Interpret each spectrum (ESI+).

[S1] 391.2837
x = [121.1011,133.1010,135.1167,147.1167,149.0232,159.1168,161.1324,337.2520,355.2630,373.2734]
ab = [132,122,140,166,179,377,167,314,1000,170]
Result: C24H39O4+; most likely C24H38O4 as [M+H]+. No structure assigned. Class: Steroids and steroid derivatives. Retention time: 4.8 min.
Ranked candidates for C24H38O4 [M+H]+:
3beta,6beta-Dihydroxychol-4-en-24-oic Acid, CC(CCC(=O)O)C1CCC2C3CC(O)C4=CC(O)CCC4(C)C3CCC12C 0.06
3beta,7beta-Dihydroxychol-5-en-24-oic Acid, CC(CCC(=O)O)C1CCC2C3C(O)C=C4CC(O)CCC4(C)C3CCC12C 0.06
something else 0.88
Annotated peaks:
121.1011: C9H13+
135.1167: C10H15+
147.1167: C11H15+
149.0232: C8H5O3+
159.1168: C12H15+
161.1324: C12H17+
337.2520: C24H33O+ (3 H2O lost)
355.2630: C24H35O2+ (2 H2O lost)
373.2734: C24H37O3+ (H2O lost)

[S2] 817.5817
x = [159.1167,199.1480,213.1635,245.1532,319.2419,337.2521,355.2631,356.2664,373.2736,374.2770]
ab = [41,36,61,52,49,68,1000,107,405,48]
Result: The ion is C48H81O10+. Class: Steroids and steroid derivatives. Retention time: 4.9 min.
Ranked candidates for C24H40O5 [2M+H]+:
Muricholic acid, CC(CCC(=O)O)C1CCC2C3C(O)C(O)C4CC(O)CCC4(C)C3CCC12C 0.30
something else 0.70
Annotated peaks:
159.1167: C12H15+
213.1635: C16H21+
245.1532: C16H21O2+
319.2419: C24H31+
337.2521: C24H33O+
355.2631: C24H35O2+
373.2736: C24H37O3+

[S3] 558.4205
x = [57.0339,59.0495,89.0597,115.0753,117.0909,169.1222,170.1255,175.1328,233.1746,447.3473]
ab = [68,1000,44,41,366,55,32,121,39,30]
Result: [M+NH4]+ of C27H56O10: PPG (9), CC(O)COC(C)COC(C)COC(C)COC(C)COC(C)COC(C)COC(C)COC(C)CO. Class: Organooxygen compounds. Retention time: 4.9 min.
Ranked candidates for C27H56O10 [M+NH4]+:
PPG (9), CC(O)COC(C)COC(C)COC(C)COC(C)COC(C)COC(C)COC(C)COC(C)CO 0.96
something else 0.04
Annotated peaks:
57.0339: C3H5O+
59.0495: C3H7O+
89.0597: C4H9O2+
115.0753: C6H11O2+
117.0909: C6H13O2+
169.1222: C10H17O2+
175.1328: C9H19O3+

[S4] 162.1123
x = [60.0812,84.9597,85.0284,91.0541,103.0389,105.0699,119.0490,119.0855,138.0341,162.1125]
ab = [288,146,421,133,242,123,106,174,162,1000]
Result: The ion is C7H16NO3+. Possibly formed in the source. Retention time: 5.0 min.
Annotated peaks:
60.0812: C3H10N+
85.0284: C4H5O2+ (C3H11NO lost)
91.0541: C7H7+ (H9NO3 lost)
103.0389: C4H7O3+ (C3H9N lost)
162.1125: C7H16NO3+ precursor

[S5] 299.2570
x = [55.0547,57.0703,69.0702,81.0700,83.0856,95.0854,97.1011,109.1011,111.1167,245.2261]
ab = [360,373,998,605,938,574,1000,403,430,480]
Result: The ion is C18H35O3+. Retention time: 5.3 min.
Annotated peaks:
55.0547: C4H7+
57.0703: C4H9+
69.0702: C5H9+
81.0700: C6H9+
83.0856: C6H11+
95.0854: C7H11+
97.1011: C7H13+
109.1011: C8H13+
111.1167: C8H15+
245.2261: C18H29+ (3 H2O lost)

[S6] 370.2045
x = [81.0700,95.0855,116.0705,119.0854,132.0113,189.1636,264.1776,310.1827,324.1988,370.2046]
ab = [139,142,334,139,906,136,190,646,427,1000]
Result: C19H32NO4S+; most likely C19H31NO4S as [M+H]+. No structure assigned. Class: Carboxylic acids and derivatives. Retention time: 5.0 min.
Annotated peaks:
81.0700: C6H9+
95.0855: C7H11+
116.0705: C5H10NO2+
119.0854: C9H11+
132.0113: C4H6NO2S+
189.1636: C14H21+
264.1776: C16H26NS+
310.1827: C17H28NO2S+ (C2H4O2 lost)
324.1988: C18H30NO2S+ (CH2O2 lost)
370.2046: C19H32NO4S+ precursor

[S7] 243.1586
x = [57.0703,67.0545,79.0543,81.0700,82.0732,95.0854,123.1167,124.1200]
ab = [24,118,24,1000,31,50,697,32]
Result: C13H23O4+; most likely C13H22O4 as [M+H]+. No structure assigned. Retention time: 5.2 min.
Annotated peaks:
67.0545: C5H7+
81.0700: C6H9+
95.0854: C7H11+
123.1167: C9H15+

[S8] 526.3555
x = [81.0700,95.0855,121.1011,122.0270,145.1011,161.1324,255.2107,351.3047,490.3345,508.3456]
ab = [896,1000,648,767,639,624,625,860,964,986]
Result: The ion is C29H52NO5S+. Class: Steroids and steroid derivatives. Retention time: 4.9 min.
Annotated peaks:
81.0700: C6H9+
95.0855: C7H11+
121.1011: C9H13+
122.0270: C3H8NO2S+
145.1011: C11H13+
161.1324: C12H17+
255.2107: C19H27+
351.3047: C26H39+
490.3345: C29H48NO3S+ (2 H2O lost)
508.3456: C29H50NO4S+ (H2O lost)

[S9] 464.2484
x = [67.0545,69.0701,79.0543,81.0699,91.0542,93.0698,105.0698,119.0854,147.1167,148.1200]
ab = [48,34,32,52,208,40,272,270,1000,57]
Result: C21H38NO10+; most likely C21H34O10 as [M+NH4]+. No structure assigned. Class: Carboxylic acids and derivatives. Retention time: 5.1 min.
Annotated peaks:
67.0545: C5H7+
81.0699: C6H9+
91.0542: C7H7+
105.0698: C8H9+
119.0854: C9H11+
147.1167: C11H15+

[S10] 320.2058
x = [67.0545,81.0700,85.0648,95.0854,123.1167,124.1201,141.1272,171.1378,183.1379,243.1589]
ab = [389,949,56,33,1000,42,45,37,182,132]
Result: C15H30NO6+; most likely C15H26O6 as [M+NH4]+. No structure assigned. Retention time: 5.1 min.
Ranked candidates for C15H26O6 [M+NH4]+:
2,2-bis(acetyloxymethyl)heptyl acetate, CCCCCC(COC(C)=O)(COC(C)=O)COC(C)=O 0.32
(6,7-diacetyloxy-5-ethylheptyl) acetate, CCC(CCCCOC(C)=O)C(COC(C)=O)OC(C)=O 0.04
CCCCCCC(OC(C)=O)C(COC(C)=O)OC(C)=O (in silico) 0.04
something else 0.60
Annotated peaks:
67.0545: C5H7+
81.0700: C6H9+
85.0648: C5H9O+
123.1167: C9H15+
141.1272: C9H17O+
183.1379: C11H19O2+
243.1589: C13H23O4+ (C2H7NO2 lost)

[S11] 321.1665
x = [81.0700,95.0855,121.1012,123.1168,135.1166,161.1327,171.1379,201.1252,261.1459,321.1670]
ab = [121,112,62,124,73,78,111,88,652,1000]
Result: C16H26NaO5+; most likely C16H26O5 as [M+Na]+. No structure assigned. Retention time: 5.0 min.
Annotated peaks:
81.0700: C6H9+
95.0855: C7H11+
121.1012: C9H13+
123.1168: C9H15+
135.1166: C10H15+
161.1327: C12H17+
171.1379: C10H19O2+
201.1252: C12H18NaO+
261.1459: C14H22NaO3+ (C2H4O2 lost)
321.1670: C16H26NaO5+ precursor

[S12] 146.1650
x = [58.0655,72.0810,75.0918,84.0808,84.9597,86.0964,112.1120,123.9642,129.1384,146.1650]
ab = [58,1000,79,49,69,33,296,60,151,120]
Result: C7H19N3, seen as [M+H]+. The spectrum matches spermidine, NCCCCNCCCN (MSI level 2). No standard was run, so an isomer is possible. Class: Organic nitrogen compounds > Organonitrogen compounds. Retention time: 4.7 min.
Annotated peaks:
58.0655: C3H8N+ (C4H12N2 lost)
72.0810: C4H10N+ (C3H10N2 lost)
75.0918: C3H11N2+ (C4H9N lost)
129.1384: C7H17N2+ (NH3 lost)
146.1650: C7H20N3+ precursor

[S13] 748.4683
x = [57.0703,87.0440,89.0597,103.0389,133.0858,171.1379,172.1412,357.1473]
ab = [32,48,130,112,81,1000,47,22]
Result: C34H70NO16+; most likely C34H66O16 as [M+NH4]+. No structure assigned. Retention time: 5.3 min.
Ranked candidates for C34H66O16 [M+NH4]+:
CCCCCCCC(=O)OCCOCCOCCOCCOCCOCCOCCOCCOCCOCCOCCOCCOCC(=O)O 0.46
something else 0.54
Annotated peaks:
87.0440: C4H7O2+
89.0597: C4H9O2+
103.0389: C4H7O3+
171.1379: C10H19O2+

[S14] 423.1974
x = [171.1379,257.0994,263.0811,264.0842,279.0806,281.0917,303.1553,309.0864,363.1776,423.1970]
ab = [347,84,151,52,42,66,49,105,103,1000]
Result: C20H32NaO8+; most likely C20H32O8 as [M+Na]+. No structure assigned. Retention time: 5.2 min.
Annotated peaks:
171.1379: C10H19O2+
257.0994: C10H18NaO6+
363.1776: C18H28NaO6+ (C2H4O2 lost)
423.1970: C20H32NaO8+ precursor

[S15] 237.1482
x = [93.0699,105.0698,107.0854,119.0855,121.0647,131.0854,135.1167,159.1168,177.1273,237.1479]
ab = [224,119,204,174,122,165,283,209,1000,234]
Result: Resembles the [M+H]+ spectrum of Jasmonic acid (CCC=CCC1C(=O)CCC1CC(=O)O, m/z 211.1329); the precursor differs by +C2H2. So [M+H]+ of C14H20O3. The formula is firmer than the structure. Retention time: 4.8 min.
Annotated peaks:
93.0699: C7H9+
105.0698: C8H9+
107.0854: C8H11+
119.0855: C9H11+
121.0647: C8H9O+
131.0854: C10H11+
135.1167: C10H15+
159.1168: C12H15+ (C2H6O3 lost)
177.1273: C12H17O+ (C2H4O2 lost)
237.1479: C14H21O3+ precursor

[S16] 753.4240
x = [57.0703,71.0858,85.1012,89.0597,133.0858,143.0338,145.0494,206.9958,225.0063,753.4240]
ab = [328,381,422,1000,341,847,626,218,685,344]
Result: C34H66NaO16+; most likely C34H66O16 as [M+Na]+. No structure assigned. Class: Carboxylic acids and derivatives. Another ion of the same compound would help confirm this. Retention time: 5.3 min.
Annotated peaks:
57.0703: C4H9+
71.0858: C5H11+
85.1012: C6H13+
89.0597: C4H9O2+
143.0338: C6H7O4+
145.0494: C6H9O4+
753.4240: C34H66NaO16+ precursor

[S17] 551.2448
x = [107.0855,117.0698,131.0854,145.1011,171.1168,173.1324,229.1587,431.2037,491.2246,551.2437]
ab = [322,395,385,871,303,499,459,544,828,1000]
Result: C26H40NaO11+; most likely C26H40O11 as [M+Na]+. No structure assigned. Retention time: 5.3 min.
Annotated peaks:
107.0855: C8H11+
117.0698: C9H9+
131.0854: C10H11+
145.1011: C11H13+
171.1168: C13H15+
173.1324: C13H17+
229.1587: C16H21O+
431.2037: C22H32NaO7+
491.2246: C24H36NaO9+ (C2H4O2 lost)
551.2437: C26H40NaO11+ precursor

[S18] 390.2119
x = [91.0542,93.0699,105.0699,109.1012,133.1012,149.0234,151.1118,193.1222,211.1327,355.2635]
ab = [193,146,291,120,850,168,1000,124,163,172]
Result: C18H32NO8+; most likely C18H28O8 as [M+NH4]+. No structure assigned. Class: Carboxylic acids and derivatives. Retention time: 5.0 min.
Annotated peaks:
91.0542: C7H7+
93.0699: C7H9+
105.0699: C8H9+
109.1012: C8H13+
149.0234: C8H5O3+
151.1118: C10H15O+
193.1222: C12H17O2+
211.1327: C12H19O3+

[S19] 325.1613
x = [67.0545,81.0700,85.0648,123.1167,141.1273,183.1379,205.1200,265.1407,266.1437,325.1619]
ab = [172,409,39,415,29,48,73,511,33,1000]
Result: C15H26NaO6+; most likely C15H26O6 as [M+Na]+. No structure assigned. Class: Carboxylic acids and derivatives. Retention time: 5.1 min.
Ranked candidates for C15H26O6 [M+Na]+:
(3,6-diacetyloxy-2,4-dimethylheptyl) acetate, CC(=O)OCC(C)C(OC(C)=O)C(C)CC(C)OC(C)=O 0.05
[(3R,4S,6R)-4,6-diacetyloxy-7-methyloctan-3-yl] acetate, CCC(OC(C)=O)C(CC(OC(C)=O)C(C)C)OC(C)=O 0.04
CCCCCC(OC(C)=O)C(CCOC(C)=O)OC(C)=O (in silico) 0.03
something else 0.88
Annotated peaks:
67.0545: C5H7+
81.0700: C6H9+
85.0648: C5H9O+
123.1167: C9H15+
141.1273: C9H17O+
183.1379: C11H19O2+
205.1200: C11H18NaO2+
265.1407: C13H22NaO4+ (C2H4O2 lost)
325.1619: C15H26NaO6+ precursor

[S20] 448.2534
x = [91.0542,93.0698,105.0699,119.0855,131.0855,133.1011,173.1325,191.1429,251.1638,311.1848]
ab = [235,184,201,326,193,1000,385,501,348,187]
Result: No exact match. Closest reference: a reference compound, CC(=O)CCC1=C(C)C(OC2OC(CO)C(O)C(O)C2O)C(O)CC1(C)C ([M+NH4]+ 406.2435), shifted by +42.0106 (+C2H2O). Formula C21H34O9, [M+NH4]+. Treat the relationship as a lead only. Retention time: 4.9 min.
Annotated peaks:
91.0542: C7H7+
93.0698: C7H9+
105.0699: C8H9+
119.0855: C9H11+
131.0855: C10H11+
173.1325: C13H17+
191.1429: C13H19O+
251.1638: C15H23O3+

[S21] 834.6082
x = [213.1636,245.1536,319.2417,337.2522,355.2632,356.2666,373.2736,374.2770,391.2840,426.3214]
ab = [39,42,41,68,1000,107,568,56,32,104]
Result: The ion is C48H84NO10+. Retention time: 4.9 min.
Annotated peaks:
245.1536: C16H21O2+
319.2417: C24H31+
337.2522: C24H33O+
355.2632: C24H35O2+
373.2736: C24H37O3+
426.3214: C24H44NO5+

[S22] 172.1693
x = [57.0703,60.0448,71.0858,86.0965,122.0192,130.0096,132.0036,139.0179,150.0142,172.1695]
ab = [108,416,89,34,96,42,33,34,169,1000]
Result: C10H22NO+; most likely C10H21NO as [M+H]+. No structure assigned. Retention time: 4.9 min.
Annotated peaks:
57.0703: C4H9+
60.0448: C2H6NO+
71.0858: C5H11+
86.0965: C5H12N+ (C5H10O lost)
172.1695: C10H22NO+ precursor

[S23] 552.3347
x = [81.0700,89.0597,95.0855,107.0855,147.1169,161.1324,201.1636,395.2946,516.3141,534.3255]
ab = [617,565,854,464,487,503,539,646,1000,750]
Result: The ion is C30H50NO6S+. Retention time: 5.1 min.
Annotated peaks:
81.0700: C6H9+
95.0855: C7H11+
107.0855: C8H11+
147.1169: C11H15+
161.1324: C12H17+
201.1636: C15H21+
395.2946: C27H39O2+
516.3141: C30H46NO4S+ (2 H2O lost)
534.3255: C30H48NO5S+ (H2O lost)

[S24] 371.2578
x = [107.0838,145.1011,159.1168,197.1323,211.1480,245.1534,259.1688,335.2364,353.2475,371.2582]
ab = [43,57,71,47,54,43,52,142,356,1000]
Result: The ion is C24H35O3+. Class: Steroids and steroid derivatives. Retention time: 4.9 min.
Annotated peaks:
145.1011: C11H13+
159.1168: C12H15+
197.1323: C15H17+
211.1480: C16H19+
245.1534: C16H21O2+
259.1688: C17H23O2+
335.2364: C24H31O+ (2 H2O lost)
353.2475: C24H33O2+ (H2O lost)
371.2582: C24H35O3+ precursor

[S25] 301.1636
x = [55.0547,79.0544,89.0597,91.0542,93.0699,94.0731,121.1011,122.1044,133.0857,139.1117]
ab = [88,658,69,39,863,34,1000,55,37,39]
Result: C15H25O6+; most likely C15H24O6 as [M+H]+. No structure assigned. Retention time: 4.8 min.
Annotated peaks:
55.0547: C4H7+
79.0544: C6H7+
89.0597: C4H9O2+
93.0699: C7H9+
121.1011: C9H13+

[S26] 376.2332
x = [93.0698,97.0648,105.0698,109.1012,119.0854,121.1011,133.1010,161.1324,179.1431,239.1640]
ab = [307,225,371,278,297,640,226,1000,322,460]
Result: C18H34NO7+; most likely C18H30O7 as [M+NH4]+. No structure assigned. Retention time: 4.8 min.
Annotated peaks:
93.0698: C7H9+
97.0648: C6H9O+
105.0698: C8H9+
109.1012: C8H13+
119.0854: C9H11+
121.1011: C9H13+
161.1324: C12H17+
179.1431: C12H19O+
239.1640: C14H23O3+

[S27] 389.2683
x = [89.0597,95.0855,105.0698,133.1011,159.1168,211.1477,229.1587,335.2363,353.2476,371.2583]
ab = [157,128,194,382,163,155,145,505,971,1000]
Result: The ion is C24H37O4+. Class: Steroids and steroid derivatives. Retention time: 4.9 min.
Annotated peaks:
95.0855: C7H11+
105.0698: C8H9+
159.1168: C12H15+
211.1477: C16H19+
229.1587: C16H21O+
335.2363: C24H31O+ (3 H2O lost)
353.2476: C24H33O2+ (2 H2O lost)
371.2583: C24H35O3+ (H2O lost)

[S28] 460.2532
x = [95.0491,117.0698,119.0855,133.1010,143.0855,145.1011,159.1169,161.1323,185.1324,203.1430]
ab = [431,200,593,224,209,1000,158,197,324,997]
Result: C22H38NO9+; most likely C22H34O9 as [M+NH4]+. No structure assigned. Retention time: 5.0 min.
Annotated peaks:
95.0491: C6H7O+
117.0698: C9H9+
119.0855: C9H11+
143.0855: C11H11+
145.1011: C11H13+
159.1169: C12H15+
161.1323: C12H17+
185.1324: C14H17+
203.1430: C14H19O+

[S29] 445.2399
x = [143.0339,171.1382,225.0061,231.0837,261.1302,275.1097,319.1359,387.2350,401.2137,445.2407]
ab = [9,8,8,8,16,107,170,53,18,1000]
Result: C20H38NaO9+; most likely C20H38O9 as [M+Na]+. No structure assigned. Retention time: 5.2 min.
Ranked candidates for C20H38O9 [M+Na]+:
CCCCCCCC(=O)OCCOCCOCCOCCOCCOCC(=O)O 0.49
CCCCC(CC)C(=O)OCCOCCOCCOCCOCCOCC(=O)O 0.22
something else 0.29
Annotated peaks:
143.0339: C6H7O4+
171.1382: C10H19O2+
231.0837: C8H16NaO6+
261.1302: C10H22NaO6+
275.1097: C10H20NaO7+
319.1359: C12H24NaO8+
387.2350: C18H36NaO7+ (C2H2O2 lost)
401.2137: C18H34NaO8+ (C2H4O lost)
445.2407: C20H38NaO9+ precursor

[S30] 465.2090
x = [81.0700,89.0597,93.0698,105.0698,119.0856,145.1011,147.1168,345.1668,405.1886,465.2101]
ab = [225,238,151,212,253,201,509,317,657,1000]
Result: C22H34NaO9+; most likely C22H34O9 as [M+Na]+. No structure assigned. Retention time: 4.9 min.
Annotated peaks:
81.0700: C6H9+
89.0597: C4H9O2+
93.0698: C7H9+
105.0698: C8H9+
119.0856: C9H11+
145.1011: C11H13+
147.1168: C11H15+
345.1668: C18H26NaO5+
405.1886: C20H30NaO7+ (C2H4O2 lost)
465.2101: C22H34NaO9+ precursor

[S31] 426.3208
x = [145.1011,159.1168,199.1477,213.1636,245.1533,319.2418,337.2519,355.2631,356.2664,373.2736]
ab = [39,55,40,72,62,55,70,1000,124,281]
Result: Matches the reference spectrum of cholic acid. Formula C24H40O5, ion [M+NH4]+, structure CC(CCC(=O)O)C1CCC2C3C(O)CC4CC(O)CCC4(C)C3CC(O)C12C. (Lipids and lipid-like molecules / Steroids and steroid derivatives). Retention time: 4.9 min.
Annotated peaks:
145.1011: C11H13+
159.1168: C12H15+
199.1477: C15H19+
213.1636: C16H21+
337.2519: C24H33O+ (H11NO4 lost)
355.2631: C24H35O2+ (H9NO3 lost)
373.2736: C24H37O3+ (2 H2O + NH3 lost)

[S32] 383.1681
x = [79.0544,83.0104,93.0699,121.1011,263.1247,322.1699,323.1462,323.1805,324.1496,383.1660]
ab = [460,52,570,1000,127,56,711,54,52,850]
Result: C17H28NaO8+; most likely C17H28O8 as [M+Na]+. No structure assigned. Class: Carboxylic acids and derivatives. Retention time: 4.8 min.
Ranked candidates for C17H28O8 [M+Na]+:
4,6,8-triacetyloxynonan-2-yl acetate, CC(=O)OC(C)CC(CC(CC(C)OC(C)=O)OC(C)=O)OC(C)=O 0.06
[(2R,3R,4R,5S)-3,4,5-triacetyloxynonan-2-yl] acetate, CCCCC(OC(C)=O)C(OC(C)=O)C(OC(C)=O)C(C)OC(C)=O 0.04
something else 0.90
Annotated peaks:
79.0544: C6H7+
83.0104: C2H4NaO2+
93.0699: C7H9+
121.1011: C9H13+
263.1247: C13H20NaO4+
323.1462: C15H24NaO6+ (C2H4O2 lost)
383.1660: C17H28NaO8+ precursor

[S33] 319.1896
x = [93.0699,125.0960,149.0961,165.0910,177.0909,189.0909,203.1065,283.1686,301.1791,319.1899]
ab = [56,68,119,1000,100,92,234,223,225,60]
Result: The ion is C19H27O4+. Retention time: 4.9 min.
Annotated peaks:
93.0699: C7H9+
125.0960: C8H13O+
149.0961: C10H13O+
165.0910: C10H13O2+
177.0909: C11H13O2+
189.0909: C12H13O2+
203.1065: C13H15O2+
283.1686: C19H23O2+ (2 H2O lost)
301.1791: C19H25O3+ (H2O lost)
319.1899: C19H27O4+ precursor

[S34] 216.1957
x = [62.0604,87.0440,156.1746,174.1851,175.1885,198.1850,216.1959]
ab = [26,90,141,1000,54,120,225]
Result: The ion is C12H26NO2+. Class: Carboxylic acids and derivatives. Retention time: 4.7 min.
Annotated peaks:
87.0440: C4H7O2+
156.1746: C10H22N+ (C2H4O2 lost)
174.1851: C10H24NO+ (C2H2O lost)
198.1850: C12H24NO+ (H2O lost)
216.1959: C12H26NO2+ precursor

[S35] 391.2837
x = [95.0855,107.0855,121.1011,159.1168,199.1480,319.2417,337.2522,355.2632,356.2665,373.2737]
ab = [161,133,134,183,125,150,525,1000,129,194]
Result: C24H39O4+; most likely C24H38O4 as [M+H]+. No structure assigned. Retention time: 5.3 min.
Ranked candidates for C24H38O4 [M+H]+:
CC(CCC(=O)O)C1CCC2C3CC(=O)C4CC(O)CCC4(C)C3CCC12C 0.09
3beta,7beta-Dihydroxychol-5-en-24-oic Acid, CC(CCC(=O)O)C1CCC2C3C(O)C=C4CC(O)CCC4(C)C3CCC12C 0.05
something else 0.86
Annotated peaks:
95.0855: C7H11+
107.0855: C8H11+
121.1011: C9H13+
159.1168: C12H15+
199.1480: C15H19+
319.2417: C24H31+ (H8O4 lost)
337.2522: C24H33O+ (3 H2O lost)
355.2632: C24H35O2+ (2 H2O lost)
373.2737: C24H37O3+ (H2O lost)

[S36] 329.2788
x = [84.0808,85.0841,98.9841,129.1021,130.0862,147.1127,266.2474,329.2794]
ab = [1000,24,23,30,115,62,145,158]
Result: Neutral formula C18H36N2O3 ([M+H]+); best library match Lauroyl Lysine, SMILES CCCCCCCCCCCC(=O)NCCCCC(N)C(=O)O. The isomer Lys-C12:0 fits about as well. Retention time: 5.2 min.
Annotated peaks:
84.0808: C5H10N+
129.1021: C6H13N2O+
130.0862: C6H12NO2+
147.1127: C6H15N2O2+
266.2474: C17H32NO+ (CH5NO2 lost)
329.2794: C18H37N2O3+ precursor

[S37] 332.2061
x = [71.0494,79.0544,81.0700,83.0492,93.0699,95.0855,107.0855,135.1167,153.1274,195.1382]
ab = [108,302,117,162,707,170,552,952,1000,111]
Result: C16H30NO6+; most likely C16H26O6 as [M+NH4]+. No structure assigned. Retention time: 5.4 min.
Annotated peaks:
71.0494: C4H7O+
79.0544: C6H7+
81.0700: C6H9+
83.0492: C5H7O+
93.0699: C7H9+
95.0855: C7H11+
107.0855: C8H11+
135.1167: C10H15+
153.1274: C10H17O+
195.1382: C12H19O2+

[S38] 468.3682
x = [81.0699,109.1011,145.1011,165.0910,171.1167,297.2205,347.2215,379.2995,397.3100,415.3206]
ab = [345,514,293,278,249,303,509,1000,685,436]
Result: C27H50NO5+; most likely C27H46O5 as [M+NH4]+. No structure assigned. Retention time: 4.7 min.
Annotated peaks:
81.0699: C6H9+
109.1011: C8H13+
145.1011: C11H13+
165.0910: C10H13O2+
171.1167: C13H15+
379.2995: C27H39O+ (H11NO4 lost)
397.3100: C27H41O2+ (H9NO3 lost)
415.3206: C27H43O3+ (2 H2O + NH3 lost)

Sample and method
Organism or sample type: Homo sapiens
Acquired on: Q Exactive
Study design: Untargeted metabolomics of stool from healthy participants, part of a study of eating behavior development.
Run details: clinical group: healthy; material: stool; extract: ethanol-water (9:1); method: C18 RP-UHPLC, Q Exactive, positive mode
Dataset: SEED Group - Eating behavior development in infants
